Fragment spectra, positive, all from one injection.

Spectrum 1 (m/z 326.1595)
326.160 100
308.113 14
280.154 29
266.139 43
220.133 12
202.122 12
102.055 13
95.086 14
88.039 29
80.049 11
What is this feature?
Likely formula C16H23NO6 ([M+H]+, ion C16H24NO6+). RT = 5.6 min.
Peaks: 326.160 = C16H24NO6+ precursor; 280.154 = C15H22NO4+; 266.139 = C14H20NO4+; 220.133 = C13H18NO2+; 202.122 = C13H16NO+; 102.055 = C4H8NO2+; 95.086 = C7H11+; 88.039 = C3H6NO2+; 80.049 = C5H6N+

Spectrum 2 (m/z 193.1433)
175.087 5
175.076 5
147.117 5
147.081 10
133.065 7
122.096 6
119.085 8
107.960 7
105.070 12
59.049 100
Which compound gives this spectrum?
Likely formula C9H20O4 ([M+H]+, ion C9H21O4+). RT = 5.6 min.
Ranked candidates for C9H20O4 [M+H]+: 33% 2-[2-(2-hydroxypropoxy)propoxy]propan-1-ol, CC(O)COC(C)COC(C)CO; 7% 3-[3-(3-hydroxypropoxy)propoxy]propan-1-ol, OCCCOCCCOCCCO; 60% something else
Peaks: 105.070 = C8H9+; 59.049 = C3H7O+

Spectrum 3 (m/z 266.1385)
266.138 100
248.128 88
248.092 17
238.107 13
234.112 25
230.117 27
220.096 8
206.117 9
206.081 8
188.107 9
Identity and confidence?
Ion formula C14H20NO4+; adduct and structure open. RT = 5.6 min.
Peaks: 266.138 = C14H20NO4+ precursor; 248.128 = C14H18NO3+; 238.107 = C12H16NO4+; 234.112 = C13H16NO3+; 230.117 = C14H16NO2+; 220.096 = C12H14NO3+; 206.117 = C12H16NO2+; 206.081 = C11H12NO3+; 188.107 = C12H14NO+

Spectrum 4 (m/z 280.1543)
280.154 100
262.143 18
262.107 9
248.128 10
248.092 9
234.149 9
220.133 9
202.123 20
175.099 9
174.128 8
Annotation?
Ion formula C15H22NO4+; adduct and structure open. RT = 5.6 min.
Peaks: 280.154 = C15H22NO4+ precursor; 262.143 = C15H20NO3+; 248.128 = C14H18NO3+; 234.149 = C14H20NO2+; 220.133 = C13H18NO2+; 202.123 = C13H16NO+; 175.099 = C11H13NO+•; 174.128 = C12H16N+

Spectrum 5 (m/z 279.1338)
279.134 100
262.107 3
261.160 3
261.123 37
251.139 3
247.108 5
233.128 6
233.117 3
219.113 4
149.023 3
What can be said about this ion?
Ion formula C14H19N2O4+; adduct and structure open. RT = 5.6 min.
Peaks: 279.134 = C14H19N2O4+ precursor; 262.107 = C14H16NO4+; 261.123 = C14H17N2O3+; 251.139 = C13H19N2O3+; 247.108 = C13H15N2O3+; 233.128 = C13H17N2O2+; 219.113 = C12H15N2O2+; 149.023 = C8H5O3+

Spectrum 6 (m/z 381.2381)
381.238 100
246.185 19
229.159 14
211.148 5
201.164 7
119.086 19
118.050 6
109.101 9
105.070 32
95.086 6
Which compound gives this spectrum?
Best formula C20H32N2O5 as [M+H]+; not identified further. RT = 5.7 min.
Peaks: 381.238 = C20H33N2O5+ precursor; 246.185 = C16H24NO+; 229.159 = C16H21O+; 201.164 = C15H21+; 119.086 = C9H11+; 118.050 = C4H8NO3+; 109.101 = C8H13+; 105.070 = C8H9+; 95.086 = C7H11+

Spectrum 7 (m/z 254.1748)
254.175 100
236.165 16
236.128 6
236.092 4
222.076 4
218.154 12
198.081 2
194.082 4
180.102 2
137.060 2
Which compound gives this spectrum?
Ion formula C14H24NO3+; adduct and structure open. RT = 5.7 min.
Peaks: 254.175 = C14H24NO3+ precursor; 236.165 = C14H22NO2+; 218.154 = C14H20NO+; 180.102 = C10H14NO2+; 137.060 = C8H9O2+

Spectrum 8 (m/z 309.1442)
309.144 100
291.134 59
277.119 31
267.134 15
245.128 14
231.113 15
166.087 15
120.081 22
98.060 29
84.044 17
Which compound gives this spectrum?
Ion formula C15H21N2O5+; adduct and structure open. RT = 5.7 min.
Peaks: 309.144 = C15H21N2O5+ precursor; 291.134 = C15H19N2O4+; 277.119 = C14H17N2O4+; 267.134 = C13H19N2O4+; 245.128 = C14H17N2O2+; 231.113 = C13H15N2O2+; 166.087 = C9H12NO2+; 120.081 = C8H10N+; 98.060 = C5H8NO+; 84.044 = C4H6NO+

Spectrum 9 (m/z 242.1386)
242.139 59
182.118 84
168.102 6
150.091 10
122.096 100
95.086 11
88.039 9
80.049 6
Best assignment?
Ion formula C12H20NO4+; adduct and structure open. RT = 5.7 min.
Peaks: 242.139 = C12H20NO4+ precursor; 182.118 = C10H16NO2+; 168.102 = C9H14NO2+; 150.091 = C9H12NO+; 122.096 = C8H12N+; 95.086 = C7H11+; 88.039 = C3H6NO2+; 80.049 = C5H6N+

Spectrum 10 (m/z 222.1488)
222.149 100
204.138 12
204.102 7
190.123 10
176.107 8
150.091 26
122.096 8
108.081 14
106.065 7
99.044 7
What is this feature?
Ion formula C13H20NO2+; adduct and structure open. RT = 5.7 min.
Peaks: 222.149 = C13H20NO2+ precursor; 204.138 = C13H18NO+; 190.123 = C12H16NO+; 176.107 = C11H14NO+; 150.091 = C9H12NO+; 122.096 = C8H12N+; 108.081 = C7H10N+; 106.065 = C7H8N+; 99.044 = C5H7O2+

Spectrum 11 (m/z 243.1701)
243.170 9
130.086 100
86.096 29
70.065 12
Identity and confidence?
Likely formula C12H22N2O3 ([M+H]+, ion C12H23N2O3+). Likely class: Carboxylic acids and derivatives. RT = 5.8 min.
Peaks: 243.170 = C12H23N2O3+ precursor; 130.086 = C6H12NO2+; 86.096 = C5H12N+; 70.065 = C4H8N+

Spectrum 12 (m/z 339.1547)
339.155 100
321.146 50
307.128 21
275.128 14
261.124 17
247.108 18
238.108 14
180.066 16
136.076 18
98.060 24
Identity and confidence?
Likely formula C16H22N2O6 ([M+H]+, ion C16H23N2O6+). RT = 5.8 min.
Peaks: 339.155 = C16H23N2O6+ precursor; 321.146 = C16H21N2O5+; 307.128 = C15H19N2O5+; 261.124 = C14H17N2O3+; 247.108 = C13H15N2O3+; 238.108 = C12H16NO4+; 180.066 = C9H10NO3+; 136.076 = C8H10NO+; 98.060 = C5H8NO+

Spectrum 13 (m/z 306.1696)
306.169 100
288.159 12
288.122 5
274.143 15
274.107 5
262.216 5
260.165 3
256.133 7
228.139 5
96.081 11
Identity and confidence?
Likely formula C17H23NO4 ([M+H]+, ion C17H24NO4+). RT = 5.8 min.
Ranked candidates for C17H23NO4 [M+H]+: 21% COC1CC=C2CCN3CCCC4(O)COC(=O)C=C4C23C1; 6% COC1CC=C2CCN3CCCC4(CO)OC(=O)C=C4C23C1; 4% CCC1=CC2CC3(OC(=O)C=C13)C1CCC(C(OC)OC)N21; 3% COC(=O)CCC1CC2=CC(=O)OC23CC1N1CCCCC13 (in silico); 66% something else
Peaks: 306.169 = C17H24NO4+ precursor; 288.159 = C17H22NO3+; 274.143 = C16H20NO3+; 260.165 = C16H22NO2+; 256.133 = C16H18NO2+; 228.139 = C15H18NO+; 96.081 = C6H10N+

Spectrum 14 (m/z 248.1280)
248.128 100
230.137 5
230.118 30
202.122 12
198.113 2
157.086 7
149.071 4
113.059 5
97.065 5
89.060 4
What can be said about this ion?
Ion formula C14H18NO3+; adduct and structure open. RT = 5.8 min.
Peaks: 248.128 = C14H18NO3+ precursor; 230.118 = C14H16NO2+; 202.122 = C13H16NO+; 198.113 = C10H16NO3+; 157.086 = C8H13O3+; 113.059 = C6H9O2+; 97.065 = C6H9O+

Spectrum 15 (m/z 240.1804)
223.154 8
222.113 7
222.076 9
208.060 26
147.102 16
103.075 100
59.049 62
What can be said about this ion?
Best structure, with high confidence: Tetraglyme, COCCOCCOCCOCCOC (C10H22O5, [M+NH4]+). Likely class: Organooxygen compounds. RT = 5.9 min.
Ranked candidates for C10H22O5 [M+NH4]+: 91% Tetraglyme, COCCOCCOCCOCCOC; 9% something else
Peaks: 223.154 = C10H23O5+; 147.102 = C7H15O3+ from *CCOCCOCCOC; 103.075 = C5H11O2+ from *CCOCCOC; 59.049 = C3H7O+

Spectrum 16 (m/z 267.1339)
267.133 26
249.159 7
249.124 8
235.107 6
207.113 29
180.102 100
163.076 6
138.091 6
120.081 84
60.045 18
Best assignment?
Likely formula C13H18N2O4 ([M+H]+, ion C13H19N2O4+). Likely class: Carboxylic acids and derivatives. RT = 5.9 min.
Ranked candidates for C13H18N2O4 [M+H]+: 19% COC(=O)C(Cc1ccccc1)NC(=O)C(N)CO (in silico); 4% COC(=O)C(Cc1ccccc1)NC(=O)C(O)CN; 77% something else
Peaks: 267.133 = C13H19N2O4+ precursor; 249.124 = C13H17N2O3+; 235.107 = C12H15N2O3+; 207.113 = C11H15N2O2+; 180.102 = C10H14NO2+; 163.076 = C10H11O2+; 138.091 = C8H12NO+; 120.081 = C8H10N+; 60.045 = C2H6NO+

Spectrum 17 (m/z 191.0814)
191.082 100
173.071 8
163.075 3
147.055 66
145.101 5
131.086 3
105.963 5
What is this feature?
Likely formula C10H10N2O2 ([M+H]+, ion C10H11N2O2+). RT = 5.9 min.
Ranked candidates for C10H10N2O2 [M+H]+: 10% 3-(2-Hydroxyethyl)quinazolin-4(3H)-one, O=c1c2ccccc2ncn1CCO; 5% 2-[(1S)-1-hydroxyethyl]-1H-quinazolin-4-one, CC(O)c1nc(O)c2ccccc2n1; 85% something else
Peaks: 191.082 = C10H11N2O2+ precursor; 173.071 = C10H9N2O+; 147.055 = C8H7N2O+

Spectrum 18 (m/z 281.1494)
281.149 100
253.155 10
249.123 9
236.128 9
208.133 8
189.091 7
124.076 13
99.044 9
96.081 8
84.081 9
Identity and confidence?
Ion formula C14H21N2O4+; adduct and structure open. RT = 5.9 min.
Peaks: 281.149 = C14H21N2O4+ precursor; 253.155 = C13H21N2O3+; 249.123 = C13H17N2O3+; 236.128 = C13H18NO3+; 208.133 = C12H18NO2+; 189.091 = C12H13O2+; 124.076 = C7H10NO+; 99.044 = C5H7O2+; 96.081 = C6H10N+; 84.081 = C5H10N+

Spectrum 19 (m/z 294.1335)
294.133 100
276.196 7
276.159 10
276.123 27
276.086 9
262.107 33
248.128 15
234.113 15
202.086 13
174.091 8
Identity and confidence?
Ion formula C15H20NO5+; adduct and structure open. RT = 6.0 min.
Peaks: 294.133 = C15H20NO5+ precursor; 276.123 = C15H18NO4+; 262.107 = C14H16NO4+; 248.128 = C14H18NO3+; 234.113 = C13H16NO3+; 202.086 = C12H12NO2+; 174.091 = C11H12NO+

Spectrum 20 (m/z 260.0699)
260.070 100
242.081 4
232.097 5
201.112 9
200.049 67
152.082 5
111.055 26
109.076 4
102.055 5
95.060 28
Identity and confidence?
Likely formula C9H13N3O4S ([M+H]+, ion C9H14N3O4S+). RT = 6.0 min.
Peaks: 260.070 = C9H14N3O4S+ precursor; 200.049 = C7H10N3O2S+; 152.082 = C7H10N3O+; 111.055 = C5H7N2O+; 109.076 = C6H9N2+; 102.055 = C4H8NO2+; 95.060 = C5H7N2+

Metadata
Listed for the study as a whole: Synechococcus, environmental samples
Acquired on: Q Exactive
Preparation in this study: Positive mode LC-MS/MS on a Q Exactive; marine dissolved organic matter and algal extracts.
Run details: method: positive mode MS/MS, Q Exactive
Title: DOM Interlab-LCMS 2021 - lab22
Tags: interlab study, DOM
MassIVE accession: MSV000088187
